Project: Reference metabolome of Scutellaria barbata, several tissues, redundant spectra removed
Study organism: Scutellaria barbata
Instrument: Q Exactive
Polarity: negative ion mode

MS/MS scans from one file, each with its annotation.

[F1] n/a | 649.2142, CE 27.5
(59.014,5.0) <C2H3O2->
(117.035,6.4) <C8H5O->
(134.038,87.7) <C8H6O2-•>
(149.061,9.0) <C9H9O2->
(160.017,11.3)
(175.040,23.9) <C10H7O3->
(178.027,4.2)
(193.051,100.0) <C10H9O4->
Result: Likely formula C31H38O15 ([M-H]-, ion C31H37O15-). Estimated probability 0.81.

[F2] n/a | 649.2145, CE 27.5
(59.014,8.5) <C2H3O2->
(121.030,9.8) <C7H5O2->
(149.025,58.8) <C8H5O3->
(164.048,51.5) <C9H8O3-•>
(175.004,4.0)
(179.071,5.2) <C10H11O3->
(190.027,9.9)
(205.051,10.8) <C11H9O4->
(223.061,100.0) <C11H11O5->
Result: Likely formula C31H38O15 ([M-H]-, ion C31H37O15-). Estimated probability 0.83.

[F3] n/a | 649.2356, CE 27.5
(59.014,24.9) <C2H3O2->
(71.014,18.4) <C3H3O2->
(75.009,17.3) <C2H3O3->
(85.030,21.7) <C4H5O2->
(87.009,6.1) <C3H3O3->
(89.024,4.9) <C3H5O3->
(99.009,5.4) <C4H3O3->
(113.025,19.3) <C5H5O3->
(605.246,100.0) <C27H41O15- (loss of CO2)>
(606.249,5.4)
Result: Ion formula C28H41O17-; adduct and structure open. Estimated probability 0.98.

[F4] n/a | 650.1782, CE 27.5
(133.041,16.7) <C7H5N2O->
(137.036,18.8) <C6H5N2O2->
(242.083,52.7)
(268.062,11.1)
(270.077,100.0)
(398.140,79.4)
(468.145,11.6)
(588.181,13.6) <C23H26N9O10- (loss of C2F2)>
(606.191,15.6) <C24H26F2N9O8- (loss of CO2)>
(650.180,51.5) <C25H26F2N9O10- precursor>
Result: Formula only (level 4): C25H27F2N9O10, [M-H]-.

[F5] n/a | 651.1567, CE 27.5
(59.014,19.2) <C2H3O2->
(71.014,16.2) <C3H3O2->
(85.030,33.0) <C4H5O2->
(113.025,65.0) <C5H5O3->
(175.025,20.9) <C6H7O6->
(255.030,15.3)
(283.025,81.0)
(298.048,100.0) <C16H10O6-•>
(313.072,62.4) <C17H13O6->
(475.125,65.0) <C23H23O11- (loss of C6H8O6)>
Result: Likely formula C29H32O17 ([M-H]-, ion C29H31O17-). Likely class: Flavonoids. Estimated probability 0.99.

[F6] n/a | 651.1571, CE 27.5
(147.009,23.7)
(204.923,19.3)
(227.035,28.7) <C13H7O4->
(255.030,31.7)
(283.025,88.3)
(284.032,40.4) <C15H8O6-•>
(285.041,100.0) <C15H9O6->
(446.086,31.9) <C21H18O11-•>
(447.093,88.1) <C21H19O11->
(489.104,38.1) <C23H21O12- (loss of C6H10O5)>
Result: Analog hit: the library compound | O=c1c(OC2OC(CO)C(O)C(O)C2O)c(-c2ccc(O)cc2)oc2cc(OC3OC(CO)C(O)C(O)C3O)cc(O)c12 | [M-H]- | delta +42.0106 | +C2H2O. Likely C29H32O17, observed as [M-H]-. The link is tentative.

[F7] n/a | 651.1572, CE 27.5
(255.031,8.9)
(281.046,5.1) <C16H9O5->
(283.025,15.1)
(284.033,47.4) <C15H8O6-•>
(285.041,85.5) <C15H9O6->
(429.083,6.7) <C21H17O10->
(447.094,4.7) <C21H19O11->
(489.104,100.0) <C23H21O12- (loss of C6H10O5)>
(490.108,7.3)
(651.157,17.5) <C29H31O17- precursor>
Result: Likely formula C29H32O17 ([M-H]-, ion C29H31O17-). Likely class: Flavonoids. Estimated probability 0.96.

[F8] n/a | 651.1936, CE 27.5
(59.014,5.0) <C2H3O2->
(91.019,11.4)
(108.022,6.3)
(123.045,30.5) <C7H7O2->
(152.012,4.1)
(167.035,100.0) <C8H7O4->
Result: Likely formula C30H36O16 ([M-H]-, ion C30H35O16-). Estimated probability 0.83.

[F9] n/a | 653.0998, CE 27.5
(59.014,8.9) <C2H3O2->
(75.009,12.3) <C2H3O3->
(85.030,12.8) <C4H5O2->
(99.009,14.1) <C4H3O3->
(113.025,19.9) <C5H5O3->
(139.004,10.8)
(193.036,9.3) <C6H9O7->
(301.036,57.7) <C15H9O7->
(351.057,100.0) <C12H15O12->
(653.099,15.1) <C27H25O19- precursor>
Result: Ion formula C27H25O19-; adduct and structure open. Estimated probability 1.00.

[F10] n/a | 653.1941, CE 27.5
(59.014,25.7) <C2H3O2->
(71.014,32.6) <C3H3O2->
(85.030,23.4) <C4H5O2->
(89.025,21.8) <C3H5O3->
(113.025,51.5) <C5H5O3->
(123.045,25.2) <C7H7O2->
(167.035,66.6) <C8H7O4->
(209.046,55.6) <C10H9O5->
(269.067,21.4) <C12H13O7->
(653.194,100.0) <C26H37O19- precursor>
Result: Likely formula C26H38O19 ([M-H]-, ion C26H37O19-). Estimated probability 0.98.

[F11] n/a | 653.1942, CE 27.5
(59.014,11.9) <C2H3O2->
(71.014,11.6) <C3H3O2->
(113.025,10.5) <C5H5O3->
(123.045,37.3) <C7H7O2->
(152.012,11.8) <C7H4O4-•>
(167.035,100.0) <C8H7O4->
(209.045,17.7) <C10H9O5->
(301.036,19.6) <C15H9O7->
(371.099,17.3) <C16H19O10->
(653.194,53.1) <C26H37O19- precursor>
Result: Likely formula C26H38O19 ([M-H]-, ion C26H37O19-). Estimated probability 0.99.

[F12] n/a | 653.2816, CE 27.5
(269.154,5.5) <C18H21O2->
(283.170,8.7) <C19H23O2->
(284.178,4.6)
(285.186,56.3) <C19H25O2->
(329.176,100.0) <C20H25O4->
(330.179,5.6)
(371.187,10.2) <C22H27O5->
(491.229,61.4) <C26H35O9- (loss of C6H10O5)>
(492.231,4.5)
(653.282,44.0) <C32H45O14- precursor>
Result: Likely formula C32H46O14 ([M-H]-, ion C32H45O14-). Likely class: Prenol lipids. Estimated probability 0.99.
Possible structures for C32H46O14 [M-H]- (probability): CC(C)c1cc2c(c(O)c1OC1OC(CO)C(O)C(O)C1O)C1(C)CCCC(C)(C(=O)OC3OC(CO)C(O)C(O)C3O)C1C=C2: 29% | CC(C)c1cc2c(c(OC3OC(CO)C(O)C(O)C3O)c1OC1OC(CO)C(O)C(O)C1O)C1(C)CCCC(C)(C(=O)O)C1C=C2 (in silico): 3% | not listed: 68%

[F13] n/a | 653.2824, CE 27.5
(59.014,100.0) <C2H3O2->
(71.014,11.4) <C3H3O2->
(73.030,25.9) <C3H5O2->
(85.030,11.6) <C4H5O2->
(97.030,33.6) <C5H5O2->
(101.025,21.4) <C4H5O3->
(137.061,8.9) <C8H9O2->
(161.046,8.7) <C6H9O5->
(311.166,10.1) <C20H23O3->
(329.176,56.9) <C20H25O4->
Result: Ion formula C32H45O14-; adduct and structure open. Estimated probability 0.90.

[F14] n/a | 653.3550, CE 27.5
(59.014,100.0) <C2H3O2->
(61.988,17.7)
(71.014,26.2) <C3H3O2->
(73.030,13.2) <C3H5O2->
(85.030,10.1) <C4H5O2->
(89.025,21.6) <C3H5O3->
(101.024,19.2) <C4H5O3->
(113.025,29.2) <C5H5O3->
(119.051,10.4) <C8H7O->
(161.046,6.4) <C6H9O5->
Result: Ion formula C34H53O12-; adduct and structure open. Likely class: Prenol lipids. Estimated probability 0.98.

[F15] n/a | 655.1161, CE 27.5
(59.014,14.0) <C2H3O2->
(71.014,9.3) <C3H3O2->
(72.993,10.1) <C2HO3->
(85.030,9.5) <C4H5O2->
(113.025,16.1) <C5H5O3->
(193.035,23.6) <C6H9O7->
(213.056,7.0) <C13H9O3->
(285.041,100.0) <C15H9O6->
(286.045,6.5)
(461.073,63.0) <C21H17O12- (loss of C6H10O7)>
Result: Ion formula C27H27O19-; adduct and structure open. Estimated probability 0.98.

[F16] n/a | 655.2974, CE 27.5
(59.014,4.7) <C2H3O2->
(285.186,6.3) <C19H25O2->
(287.202,8.0) <C19H27O2->
(313.182,6.2) <C20H25O3->
(331.192,100.0) <C20H27O4->
(373.204,6.3) <C22H29O5->
(493.245,93.0) <C26H37O9- (loss of C6H10O5)>
(494.246,6.8)
(655.297,64.9) <C32H47O14- precursor>
Result: Likely formula C32H48O14 ([M-H]-, ion C32H47O14-). Likely class: Prenol lipids. Estimated probability 1.00.
Possible structures for C32H48O14 [M-H]- (probability): CC(C)c1cc2c(c(O)c1OC1OC(CO)C(O)C(O)C1O)C1(C)CCCC(C)(C(=O)OC3OC(CO)C(O)C(O)C3O)C1CC2: 31% | not listed: 69%

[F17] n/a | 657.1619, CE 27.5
(117.035,8.1) <C8H5O->
(119.050,6.1) <C8H7O->
(214.027,6.6)
(242.022,11.8)
(257.046,79.5) <C14H9O5->
(393.063,6.3) <C21H13O8->
(403.046,10.7)
(419.078,100.0) <C23H15O8->
(420.081,7.1)
(657.161,8.3) <C35H29O13- precursor>
Result: Likely formula C35H30O13 ([M-H]-, ion C35H29O13-). Estimated probability 0.77.

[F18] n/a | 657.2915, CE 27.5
(59.014,6.0) <C2H3O2->
(133.030,37.2) <C8H5O2->
(135.045,13.3) <C8H7O2->
(161.025,100.0) <C9H5O3->
(179.035,8.5) <C9H7O4->
(657.292,82.0) <C35H45O12- precursor>
Result: Likely formula C35H46O12 ([M-H]-, ion C35H45O12-). Estimated probability 0.99.

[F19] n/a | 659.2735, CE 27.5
(122.061,18.4) <C7H8NO->
(134.061,9.0) <C8H8NO->
(152.072,41.8) <C8H10NO2->
(188.072,13.1) <C11H10NO2->
(295.109,30.4) <C17H15N2O3->
(307.108,14.3) <C18H15N2O3->
(460.188,43.0) <C26H26N3O5- (loss of C9H13NO4)>
(504.178,100.0) <C27H26N3O7- (loss of C8H13NO2)>
(505.183,8.7)
(536.204,53.0) <C28H30N3O8- (loss of C7H9NO)>
Result: Likely formula C35H40N4O9 ([M-H]-, ion C35H39N4O9-). Likely class: Tetrapyrroles and derivatives. Estimated probability 1.00.
Possible structures for C35H40N4O9 [M-H]- (probability): C=CC1=C(C)C(C(O)c2[nH]c(C3c4[nH]c(Cc5[nH]c(C=O)c(C)c5CCO)c(C)c4C(=O)C3C(=O)OC)c(CCC(=O)O)c2C)NC1=O (in silico): 13% | not listed: 87%

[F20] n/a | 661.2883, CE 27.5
(122.061,38.3) <C7H8NO->
(285.041,41.1) <C15H9O6->
(285.125,40.4) <C16H17N2O3->
(307.109,66.6) <C18H15N2O3->
(351.098,56.7) <C19H15N2O5->
(506.193,73.8) <C27H28N3O7- (loss of C8H13NO2)>
(538.220,100.0) <C28H32N3O8- (loss of C7H9NO)>
(553.247,48.6)
(629.261,98.5) <C34H37N4O8- (loss of CH4O)>
(661.288,63.1) <C35H41N4O9- precursor>
Result: Likely formula C35H42N4O9 ([M-H]-, ion C35H41N4O9-). Estimated probability 0.92.

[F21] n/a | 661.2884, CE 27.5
(122.061,32.6) <C7H8NO->
(239.120,21.8) <C15H15N2O->
(285.125,53.6) <C16H17N2O3->
(307.109,33.1) <C18H15N2O3->
(351.098,28.2) <C19H15N2O5->
(538.219,32.7) <C28H32N3O8- (loss of C7H9NO)>
(553.246,48.7)
(597.234,32.9) <C33H33N4O7- (loss of C2H8O2)>
(629.262,100.0) <C34H37N4O8- (loss of CH4O)>
(661.290,33.4) <C35H41N4O9- precursor>
Result: Likely formula C35H42N4O9 ([M-H]-, ion C35H41N4O9-). Estimated probability 0.93.

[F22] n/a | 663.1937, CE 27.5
(59.014,6.8) <C2H3O2->
(73.030,4.6) <C3H5O2->
(99.009,6.1) <C4H3O3->
(133.030,16.5) <C8H5O2->
(134.038,9.1)
(135.045,100.0) <C8H7O2->
(161.025,45.5) <C9H5O3->
(179.035,69.1) <C9H7O4->
(619.203,41.7) <C30H35O14- (loss of CO2)>
(620.207,5.0)
Result: Likely formula C31H36O16 ([M-H]-, ion C31H35O16-). Likely class: Cinnamic acids and derivatives. Estimated probability 0.97.

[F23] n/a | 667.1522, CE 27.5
(59.014,18.0) <C2H3O2->
(85.030,31.1) <C4H5O2->
(113.025,70.4) <C5H5O3->
(133.030,20.6) <C8H5O2->
(164.983,24.6)
(175.025,22.3) <C6H7O6->
(299.020,80.8)
(314.043,83.3) <C16H10O7-•>
(329.067,100.0) <C17H13O7->
(491.120,83.2) <C23H23O12- (loss of C6H8O6)>
Result: Likely formula C29H32O18 ([M-H]-, ion C29H31O18-). Estimated probability 0.99.

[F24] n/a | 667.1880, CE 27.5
(125.025,11.5) <C6H5O3->
(167.035,20.7) <C8H7O4->
(173.061,12.5) <C11H9O2->
(209.046,26.3) <C10H9O5->
(239.055,11.2)
(299.093,22.4) <C17H15O5->
(341.103,100.0) <C19H17O6->
(371.114,78.4) <C20H19O7->
(401.124,28.4) <C21H21O8->
(461.146,22.7) <C23H25O10->
Result: Likely formula C30H36O17 ([M-H]-, ion C30H35O17-). Estimated probability 0.97.
Possible structures for C30H36O17 [M-H]- (probability): O=C(O)CC(=O)OCC1OC(c2c(O)c(C(=O)CCc3ccccc3)c(O)c(C3OC(CO)C(O)C(O)C3O)c2O)C(O)C(O)C1O (in silico): 19% | not listed: 81%

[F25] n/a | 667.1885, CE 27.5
(91.019,13.4)
(108.022,9.4)
(123.045,35.8) <C7H7O2->
(152.012,6.6)
(167.035,100.0) <C8H7O4->
Result: Likely formula C30H36O17 ([M-H]-, ion C30H35O17-). Likely class: Tannins. Estimated probability 0.97.
Possible structures for C30H36O17 [M-H]- (probability): COc1cc(C(=O)OCC2(O)COC(OC3C(OCCc4ccc(O)cc4)OC(COC(=O)CC(=O)O)C(O)C3O)C2O)ccc1O (in silico): 12% | not listed: 88%

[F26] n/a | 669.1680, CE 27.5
(109.030,53.7) <C6H5O2->
(149.025,44.5) <C8H5O3->
(165.019,50.4) <C8H5O4->
(167.035,65.2) <C8H7O4->
(193.014,54.1) <C9H5O5->
(267.030,45.5)
(285.041,100.0) <C15H9O6->
(303.051,59.9) <C15H11O7->
(465.104,46.2) <C21H21O12->
(507.115,76.5) <C23H23O13- (loss of C6H10O5)>
Result: Likely formula C29H34O18 ([M-H]-, ion C29H33O18-). Estimated probability 0.98.

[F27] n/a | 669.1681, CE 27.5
(149.025,47.8) <C8H5O3->
(167.035,40.4) <C8H7O4->
(193.014,72.2) <C9H5O5->
(204.923,53.8)
(206.920,43.7)
(267.030,79.6)
(285.041,100.0) <C15H9O6->
(323.135,54.0) <C13H23O9->
(397.078,42.0) <C17H17O11->
(507.115,64.8) <C23H23O13- (loss of C6H10O5)>
Result: Likely formula C29H34O18 ([M-H]-, ion C29H33O18-). Estimated probability 0.96.

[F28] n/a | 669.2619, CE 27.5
(59.014,89.3) <C2H3O2->
(71.014,90.2) <C3H3O2->
(73.030,53.1) <C3H5O2->
(85.030,42.7) <C4H5O2->
(101.024,57.4) <C4H5O3->
(113.025,52.7) <C5H5O3->
(421.208,100.0) <C19H33O10->
(565.250,77.5) <C25H41O14- (loss of C3H4O4)>
(583.261,92.5) <C25H43O15- (loss of C3H2O3)>
(625.272,40.2) <C27H45O16- (loss of CO2)>
Result: Ion formula C28H45O18-; adduct and structure open. Estimated probability 0.98.

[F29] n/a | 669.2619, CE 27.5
(59.014,69.8) <C2H3O2->
(71.014,74.3) <C3H3O2->
(73.030,33.0) <C3H5O2->
(85.030,27.9) <C4H5O2->
(89.025,27.8) <C3H5O3->
(101.024,45.5) <C4H5O3->
(113.025,26.9) <C5H5O3->
(421.209,32.1) <C19H33O10->
(565.251,93.1) <C25H41O14- (loss of C3H4O4)>
(583.261,100.0) <C25H43O15- (loss of C3H2O3)>
Result: Ion formula C28H45O18-; adduct and structure open. Estimated probability 0.98.

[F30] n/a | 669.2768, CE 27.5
(59.014,19.0) <C2H3O2->
(71.014,9.6) <C3H3O2->
(89.025,9.4) <C3H5O3->
(101.024,6.1) <C4H5O3->
(301.145,18.3) <C18H21O4->
(327.161,10.8) <C20H23O4->
(344.163,8.3)
(345.171,100.0) <C20H25O5->
(507.223,11.0) <C26H35O10- (loss of C6H10O5)>
(669.276,57.5) <C32H45O15- precursor>
Result: Likely formula C32H46O15 ([M-H]-, ion C32H45O15-). Likely class: Prenol lipids. Estimated probability 0.98.

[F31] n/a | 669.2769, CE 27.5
(59.014,13.9) <C2H3O2->
(71.014,6.9) <C3H3O2->
(89.025,6.9) <C3H5O3->
(101.025,5.2) <C4H5O3->
(301.145,21.2) <C18H21O4->
(327.160,7.8) <C20H23O4->
(344.163,8.5)
(345.171,100.0) <C20H25O5->
(346.174,5.9)
(669.277,54.2) <C32H45O15- precursor>
Result: Likely formula C32H46O15 ([M-H]-, ion C32H45O15-). Likely class: Prenol lipids. Estimated probability 0.99.

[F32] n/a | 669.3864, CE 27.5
(82.954,16.5)
(150.069,52.8) <C9H10O2-•>
(163.077,7.2) <C10H11O2->
(164.084,15.6) <C10H12O2-•>
(179.108,30.2) <C11H15O2->
(185.119,6.0) <C10H17O3->
(327.218,20.3) <C18H31O5->
(489.323,5.5) <C29H45O6- (loss of C6H12O6)>
(507.333,34.9) <C29H47O7- (loss of C6H10O5)>
(669.386,100.0) <C35H57O12- precursor>
Result: Likely formula C35H58O12 ([M-H]-, ion C35H57O12-). Estimated probability 0.93.

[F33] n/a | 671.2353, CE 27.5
(59.014,8.2) <C2H3O2->
(91.019,13.5)
(107.014,9.1)
(108.022,20.1) <C6H4O2-•>
(123.045,47.3) <C7H7O2->
(152.012,16.5) <C7H4O4-•>
(167.035,79.4) <C8H7O4->
(269.045,8.1) <C15H9O5->
(641.224,100.0) <C33H37O13- (loss of CH2O)>
(653.225,65.8) <C34H37O13- (loss of H2O)>
Result: Likely formula C34H40O14 ([M-H]-, ion C34H39O14-). Likely class: Tannins. Estimated probability 0.99.
Possible structures for C34H40O14 [M-H]- (probability): COc1cc(OC2OC(COC(=O)c3ccc(O)c(OC)c3)C(O)C(O)C2O)cc(C2Oc3c(OC)cc(CCCO)cc3C2CO)c1: 26% | COc1cc(C(=O)OCC2OC(OCCCc3cc(OC)c4c(c3)C(CO)C(c3ccc(O)c(OC)c3)O4)C(O)C(O)C2O)ccc1O (in silico): 6% | Saccharumoside A, COc1cc(C(=O)OCC2OC(Oc3ccc(C4Oc5c(OC)cc(CCCO)cc5C4CO)cc3OC)C(O)C(O)C2O)ccc1O: 4% | COc1cc(C(=O)OCC2OC(OCC3C(CO)Cc4cc(OC)c(O)cc4C3c3ccc(O)c(OC)c3)C(O)C(O)C2O)ccc1O: 3% | not listed: 61%

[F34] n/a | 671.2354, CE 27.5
(108.022,7.9)
(123.045,10.8) <C7H7O2->
(152.012,9.7)
(160.053,22.0) <C10H8O2-•>
(167.035,42.5) <C8H7O4->
(175.077,15.5) <C11H11O2->
(178.064,10.7) <C10H10O3-•>
(311.077,100.0) <C14H15O8->
(329.139,24.3) <C19H21O5->
(641.224,22.7) <C33H37O13- (loss of CH2O)>
Result: Likely formula C34H40O14 ([M-H]-, ion C34H39O14-). Estimated probability 0.98.

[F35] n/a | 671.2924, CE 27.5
(283.170,5.5) <C19H23O2->
(285.151,6.5) <C18H21O3->
(285.186,48.8) <C19H25O2->
(329.176,100.0) <C20H25O4->
(347.186,7.4) <C20H27O5->
(371.186,9.4) <C22H27O5->
(491.230,17.1) <C26H35O9- (loss of C6H12O6)>
(509.239,99.1) <C26H37O10- (loss of C6H10O5)>
(510.244,6.9)
(671.293,80.9) <C32H47O15- precursor>
Result: Likely formula C32H48O15 ([M-H]-, ion C32H47O15-). Likely class: Prenol lipids. Estimated probability 1.00.
Possible structures for C32H48O15 [M-H]- (probability): CC(O)Cc1cc2c(c(O)c1OC1OC(CO)C(O)C(O)C1O)C1(C)CCC(OC3OC(CO)C(O)C(O)C3O)C(C)(C)C1CC2=O: 20% | CC(CO)c1cc2c(c(O)c1OC1OC(CO)C(O)C(O)C1O)C1(C)CCCC(C)(C(=O)OC3OC(CO)C(O)C(O)C3O)C1CC2: 9% | not listed: 71%

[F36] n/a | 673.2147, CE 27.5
(124.017,16.7) <C6H4O3-•>
(132.022,19.1)
(134.037,18.6) <C8H6O2-•>
(150.032,25.3) <C8H6O3-•>
(160.017,75.2)
(165.056,21.7) <C9H9O3->
(175.040,95.2) <C10H7O3->
(193.051,18.4) <C10H9O4->
(477.140,100.0) <C23H25O11- (loss of C10H12O4)>
(637.215,38.0)
Result: Likely formula C33H38O15 ([M-H]-, ion C33H37O15-). Likely class: Lignan glycosides. Estimated probability 0.98.

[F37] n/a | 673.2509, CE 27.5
(59.014,7.1) <C2H3O2->
(121.030,9.7) <C7H5O2->
(122.038,13.3) <C7H6O2-•>
(123.045,11.8) <C7H7O2->
(152.012,8.6)
(165.056,17.9) <C9H9O3->
(167.035,34.2) <C8H7O4->
(311.077,100.0) <C14H15O8->
(361.166,35.2) <C20H25O6->
(673.252,24.5) <C34H41O14- precursor>
Result: Ion formula C34H41O14-; adduct and structure open. Likely class: Lignan glycosides. Estimated probability 1.00.

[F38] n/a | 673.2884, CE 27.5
(122.061,54.6) <C7H8NO->
(152.072,67.6) <C8H10NO2->
(285.124,30.0) <C16H17N2O3->
(295.109,19.2) <C17H15N2O3->
(504.177,21.7) <C27H26N3O7- (loss of C9H15NO2)>
(518.194,22.6) <C28H28N3O7- (loss of C8H13NO2)>
(565.246,66.2)
(609.235,35.6) <C34H33N4O7- (loss of C2H8O2)>
(641.262,100.0) <C35H37N4O8- (loss of CH4O)>
(673.289,18.5) <C36H41N4O9- precursor>
Result: Likely formula C36H42N4O9 ([M-H]-, ion C36H41N4O9-). Likely class: Tetrapyrroles and derivatives. Estimated probability 1.00.
